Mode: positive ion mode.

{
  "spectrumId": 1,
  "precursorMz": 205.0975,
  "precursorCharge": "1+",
  "msms": [[188.071,1.00,"C11H10NO2+"],[146.060,0.79,"C9H8NO+"],[118.065,0.30,"C8H8N+"],[144.081,0.17,"C10H10N+"],[159.092,0.09,"C10H11N2+"],[132.081,0.09,"C9H10N+"],[170.060,0.06,"C11H8NO+"],[143.073,0.04],[149.023,0.03],[142.065,0.03,"C10H8N+"],[130.065,0.03,"C9H8N+"],[117.070,0.02,"C9H9+"],[115.054,0.02,"C9H7+"],[205.097,0.02,"C11H13N2O2+ precursor"]]
}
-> [M+H]+ of Tryptophan (C11H12N2O2); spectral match. NC(Cc1c[nH]c2ccccc12)C(=O)O Ambiguous: O=C(O)CNCc1c[nH]c2ccccc12 fits too. Retention 2.9 min.

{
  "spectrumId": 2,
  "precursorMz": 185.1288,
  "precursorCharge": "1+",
  "msms": [[126.091,1.00,"C7H12NO+"],[98.060,0.19,"C5H8NO+"],[125.107,0.19,"C7H13N2+"],[185.129,0.17,"C9H17N2O2+ precursor"],[143.118,0.10,"C7H15N2O+"],[100.076,0.07,"C5H10NO+"]]
}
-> Composition C9H17N2O2+; not identified further. Retention 2.9 min.

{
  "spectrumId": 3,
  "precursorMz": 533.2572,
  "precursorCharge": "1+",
  "msms": [[86.096,1.00,"C5H12N+"],[74.060,0.40,"C3H8NO+"],[84.044,0.14,"C4H6NO+"],[124.039,0.14,"C6H6NO2+"],[216.098,0.14,"C8H14N3O4+"],[305.146,0.13,"C11H21N4O6+"],[229.118,0.12,"C10H17N2O4+"],[204.098,0.12,"C7H14N3O4+"],[87.055,0.12,"C3H7N2O+"],[84.081,0.11,"C5H10N+"],[183.113,0.10,"C9H15N2O2+"],[515.247,0.10,"C21H35N6O9+"],[143.118,0.09,"C7H15N2O+"],[88.039,0.09,"C3H6NO2+"],[201.124,0.09,"C9H17N2O3+"],[170.045,0.08,"C7H8NO4+"],[129.066,0.08,"C5H9N2O2+"],[187.071,0.08,"C7H11N2O4+"],[217.082,0.08,"C8H13N2O5+"],[199.071,0.07,"C8H11N2O4+"],[516.231,0.07,"C21H34N5O10+"],[288.118,0.07],[70.065,0.07,"C4H8N+"],[533.254,0.07,"C21H37N6O10+ precursor"],[56.050,0.07,"C3H6N+"],[129.102,0.06,"C6H13N2O+"],[171.076,0.06,"C7H11N2O3+"],[70.029,0.06,"C3H4NO+"]]
}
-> Ion C21H37N6O10+, likely [M+H]+ of C21H36N6O10; structure open. Retention 2.9 min.

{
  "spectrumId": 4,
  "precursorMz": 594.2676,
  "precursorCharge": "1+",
  "msms": [[110.071,1.00,"C5H8N3+"],[285.134,0.37,"C15H17N4O2+"],[594.265,0.22,"C29H36N7O7+ precursor"],[212.118,0.16,"C13H14N3+"],[120.081,0.16,"C8H10N+"],[413.192,0.15,"C20H25N6O4+"],[83.060,0.15,"C4H7N2+"],[268.108,0.13,"C15H14N3O2+"],[166.061,0.09,"C7H8N3O2+"],[84.044,0.09,"C4H6NO+"],[292.129,0.08,"C14H18N3O4+"],[310.139,0.07,"C14H20N3O5+"],[136.076,0.07,"C8H10NO+"],[293.112,0.07],[257.140,0.06,"C14H17N4O+"],[155.093,0.06,"C6H11N4O+"],[86.096,0.05,"C5H12N+"],[93.045,0.04,"C5H5N2+"],[81.045,0.04,"C4H5N2+"],[95.060,0.04],[182.081,0.04],[84.081,0.03],[224.118,0.03],[70.065,0.03],[447.197,0.03],[129.102,0.03],[249.098,0.03],[130.065,0.03]]
}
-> Ion C29H36N7O7+, likely [M+H]+ of C29H35N7O7; structure open. Retention 2.9 min.
Candidates for C29H35N7O7 [M+H]+, with the chance of each: 0.19 NC(=O)CCC(NC(=O)C(Cc1cnc[nH]1)NC(=O)C(N)Cc1ccccc1)C(=O)NC(Cc1ccc(O)cc1)C(=O)O (in silico); 0.81 other

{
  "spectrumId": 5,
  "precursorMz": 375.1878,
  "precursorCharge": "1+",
  "msms": [[84.044,1.00,"C4H6NO+"],[86.096,0.73,"C5H12N+"],[244.093,0.52,"C9H14N3O5+"],[102.055,0.38,"C4H8NO2+"],[132.102,0.30,"C6H14NO2+"],[87.055,0.29,"C3H7N2O+"],[226.082,0.27,"C9H12N3O4+"],[216.098,0.25,"C8H14N3O4+"],[294.145,0.20,"C14H20N3O4+"],[181.061,0.19,"C8H9N2O3+"],[88.039,0.19,"C3H6NO2+"],[133.061,0.17,"C4H9N2O3+"],[70.029,0.13,"C3H4NO+"],[199.072,0.13,"C8H11N2O4+"],[136.039,0.13,"C7H6NO2+"],[98.024,0.12,"C4H4NO2+"],[139.050,0.11,"C6H7N2O2+"],[357.176,0.11,"C15H25N4O6+"],[157.061,0.10,"C6H9N2O3+"],[209.056,0.10],[227.066,0.09,"C9H11N2O5+"],[169.060,0.08,"C7H9N2O3+"],[69.070,0.07,"C5H9+"],[197.129,0.07,"C10H17N2O2+"],[358.159,0.07],[340.150,0.07,"C15H22N3O6+"],[341.132,0.06],[83.060,0.06,"C4H7N2+"]]
}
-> Ion C15H27N4O7+, likely [M+H]+ of C15H26N4O7; structure open. Retention 2.9 min.
Candidates for C15H26N4O7 [M+H]+, with the chance of each: 0.09 Asn-Glu-Ile, CCC(C)C(NC(=O)C(CCC(=O)O)NC(=O)C(N)CC(N)=O)C(=O)O; 0.06 Asn-Glu-Leu, CC(C)CC(NC(=O)C(CCC(=O)O)NC(=O)C(N)CC(N)=O)C(=O)O; 0.85 other

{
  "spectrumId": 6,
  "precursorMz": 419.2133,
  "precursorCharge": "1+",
  "msms": [[86.096,1.00,"C5H12N+"],[261.144,0.26,"C11H21N2O5+"],[131.081,0.22,"C5H11N2O2+"],[272.160,0.12,"C12H22N3O4+"],[71.086,0.11,"C5H11+"],[159.077,0.10,"C6H11N2O3+"],[149.023,0.10,"C8H5O3+"],[148.060,0.09,"C5H10NO4+"],[60.045,0.08,"C2H6NO+"],[57.070,0.06,"C4H9+"],[70.065,0.05,"C4H8N+"],[419.217,0.05,"C17H31N4O8+ precursor"],[227.139,0.05,"C11H19N2O3+"],[85.101,0.05,"C6H13+"],[87.055,0.04,"C3H7N2O+"],[84.044,0.03],[72.081,0.03],[130.050,0.02],[102.055,0.02],[110.071,0.02],[84.081,0.02],[136.076,0.02]]
}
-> Ion C17H31N4O8+, likely [M+H]+ of C17H30N4O8; structure open. Retention 2.8 min.

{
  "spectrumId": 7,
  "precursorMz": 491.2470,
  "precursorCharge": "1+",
  "msms": [[86.096,1.00,"C5H12N+"],[84.044,0.83,"C4H6NO+"],[473.235,0.79,"C19H33N6O8+"],[60.045,0.71,"C2H6NO+"],[83.060,0.58,"C4H7N2+"],[126.055,0.49,"C6H8NO2+"],[132.102,0.43,"C6H14NO2+"],[189.124,0.40,"C8H17N2O3+"],[216.098,0.38,"C8H14N3O4+"],[491.244,0.33,"C19H35N6O9+ precursor"],[181.061,0.33,"C8H9N2O3+"],[170.092,0.32,"C7H12N3O2+"],[143.118,0.31,"C7H15N2O+"],[101.071,0.30,"C4H9N2O+"],[343.126,0.27],[70.065,0.27,"C4H8N+"],[276.155,0.26,"C11H22N3O5+"],[84.081,0.22,"C5H10N+"],[171.077,0.22,"C7H11N2O3+"],[198.088,0.22,"C8H12N3O3+"],[199.071,0.15,"C8H11N2O4+"],[153.066,0.15,"C7H9N2O2+"],[325.114,0.14],[180.076,0.12,"C8H10N3O2+"],[129.066,0.12,"C5H9N2O2+"],[98.060,0.11,"C5H8NO+"],[145.061,0.11,"C5H9N2O3+"],[188.103,0.11,"C7H14N3O3+"]]
}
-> Ion C19H35N6O9+, likely [M+H]+ of C19H34N6O9; structure open. Retention 2.9 min.
Candidates for C19H34N6O9 [M+H]+, with the chance of each: 0.13 CC(C)CC(NC(=O)CNC(=O)C(CO)NC(=O)C(CO)NC(=O)C(N)CCC(N)=O)C(=O)O (in silico); 0.87 other

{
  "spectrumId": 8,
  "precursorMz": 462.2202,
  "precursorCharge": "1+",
  "msms": [[86.096,1.00,"C5H12N+"],[60.045,0.58,"C2H6NO+"],[132.102,0.57,"C6H14NO2+"],[120.081,0.52,"C8H10N+"],[331.125,0.44,"C12H19N4O7+"],[127.050,0.37,"C5H7N2O2+"],[70.065,0.37,"C4H8N+"],[72.081,0.35,"C4H10N+"],[145.061,0.33,"C5H9N2O3+"],[159.077,0.31,"C6H11N2O3+"],[131.082,0.29,"C5H11N2O2+"],[84.081,0.26,"C5H10N+"],[141.066,0.25,"C6H9N2O2+"],[129.102,0.24,"C6H13N2O+"],[88.039,0.23,"C3H6NO2+"],[260.088,0.23,"C9H14N3O6+"],[462.219,0.22,"C18H32N5O9+ precursor"],[247.129,0.20,"C10H19N2O5+"],[83.060,0.19,"C4H7N2+"],[304.150,0.18,"C12H22N3O6+"],[84.044,0.16,"C4H6NO+"],[201.123,0.15,"C9H17N2O3+"],[444.208,0.15,"C18H30N5O8+"],[198.087,0.15,"C8H12N3O3+"],[117.066,0.14,"C4H9N2O2+"],[74.060,0.12,"C3H8NO+"],[173.056,0.12,"C6H9N2O4+"],[110.071,0.11,"C5H8N3+"]]
}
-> Ion C18H32N5O9+, likely [M+H]+ of C18H31N5O9; structure open. Retention 2.9 min.

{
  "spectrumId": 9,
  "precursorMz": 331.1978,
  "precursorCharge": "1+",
  "msms": [[86.096,1.00,"C5H12N+"],[242.150,0.28,"C11H20N3O3+"],[131.118,0.19,"C6H15N2O+"],[200.103,0.12,"C8H14N3O3+"],[84.044,0.12,"C4H6NO+"],[90.055,0.08,"C3H8NO2+"],[201.087,0.08,"C8H13N2O4+"],[225.123,0.07,"C11H17N2O3+"],[83.060,0.06,"C4H7N2+"],[218.113,0.06,"C8H16N3O4+"],[331.197,0.05,"C14H27N4O5+ precursor"],[208.097,0.03],[314.172,0.03],[189.123,0.02],[101.071,0.02],[155.081,0.02]]
}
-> Ion C14H27N4O5+, likely [M+H]+ of C14H26N4O5; structure open. Retention 2.8 min.
Candidates for C14H26N4O5 [M+H]+, with the chance of each: 0.17 Leu-Gln-Ala, CC(C)CC(N)C(=O)NC(CCC(N)=O)C(=O)NC(C)C(=O)O; 0.13 Ile-Gln-Ala, CCC(C)C(N)C(=O)NC(CCC(N)=O)C(=O)NC(C)C(=O)O; 0.70 other

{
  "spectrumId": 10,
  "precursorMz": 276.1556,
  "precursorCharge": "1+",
  "msms": [[86.096,1.00,"C5H12N+"],[60.045,0.70,"C2H6NO+"],[132.102,0.62,"C6H14NO2+"],[145.061,0.37,"C5H9N2O3+"],[189.123,0.34,"C8H17N2O3+"],[117.066,0.25,"C4H9N2O2+"],[143.118,0.21,"C7H15N2O+"],[276.155,0.07,"C11H22N3O5+ precursor"],[120.081,0.06,"C8H10N+"],[89.071,0.05,"C3H9N2O+"],[231.135,0.03],[171.113,0.03],[70.029,0.02],[84.081,0.02]]
}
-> Ion C11H22N3O5+, likely [M+H]+ of C11H21N3O5; structure open. Retention 2.9 min.
Candidates for C11H21N3O5 [M+H]+, with the chance of each: 0.45 Ser-Gly-Leu, CC(C)CC(NC(=O)CNC(=O)C(N)CO)C(=O)O; 0.05 Ser-Gly-Ile, CCC(C)C(NC(=O)CNC(=O)C(N)CO)C(=O)O; 0.50 other

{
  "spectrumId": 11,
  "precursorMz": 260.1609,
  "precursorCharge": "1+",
  "msms": [[101.071,1.00,"C4H9N2O+"],[86.096,0.97,"C5H12N+"],[132.102,0.67,"C6H14NO2+"],[129.066,0.41,"C5H9N2O2+"],[203.139,0.04,"C9H19N2O3+"],[84.081,0.03],[157.134,0.02]]
}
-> Ion C11H22N3O4+, likely [M+H]+ of C11H21N3O4; structure open. Likely class: Carboxylic acids and derivatives. Retention 2.9 min.

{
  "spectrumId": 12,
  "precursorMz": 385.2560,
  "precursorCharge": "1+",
  "msms": [[385.255,1.00,"C17H33N6O4+ precursor"],[70.065,0.85,"C4H8N+"],[272.172,0.31,"C11H22N5O3+"],[175.119,0.17,"C6H15N4O2+"],[254.161,0.11,"C11H20N5O2+"],[115.087,0.07,"C5H11N2O+"],[113.071,0.06,"C5H9N2O+"],[112.087,0.05,"C5H10N3+"],[140.082,0.05,"C6H10N3O+"],[195.113,0.04,"C10H15N2O2+"],[271.176,0.04,"C12H23N4O3+"],[185.103,0.04,"C7H13N4O2+"],[60.056,0.04],[158.092,0.03],[368.229,0.03],[255.145,0.03],[116.071,0.03],[99.092,0.03],[194.128,0.02],[97.076,0.02],[237.135,0.02],[86.096,0.02]]
}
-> Ion C17H33N6O4+, likely [M+H]+ of C17H32N6O4; structure open. Retention 2.9 min.
Candidates for C17H32N6O4 [M+H]+, with the chance of each: 0.18 leucylprolylarginine, CC(C)CC(N)C(=O)N1CCCC1C(=O)NC(CCCN=C(N)N)C(=O)O; 0.12 Ile-Pro-Arg, CCC(C)C(N)C(=O)N1CCCC1C(=O)NC(CCCN=C(N)N)C(=O)O; 0.70 other

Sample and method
Organism or sample type: Homo sapiens
Mass spectrometer: Q Exactive
Clinical group: cystic fibrosis
Treatment: after Trikafta
Project: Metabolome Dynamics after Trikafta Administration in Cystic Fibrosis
Tags: Cystic fibrosis, TRIKAFTA
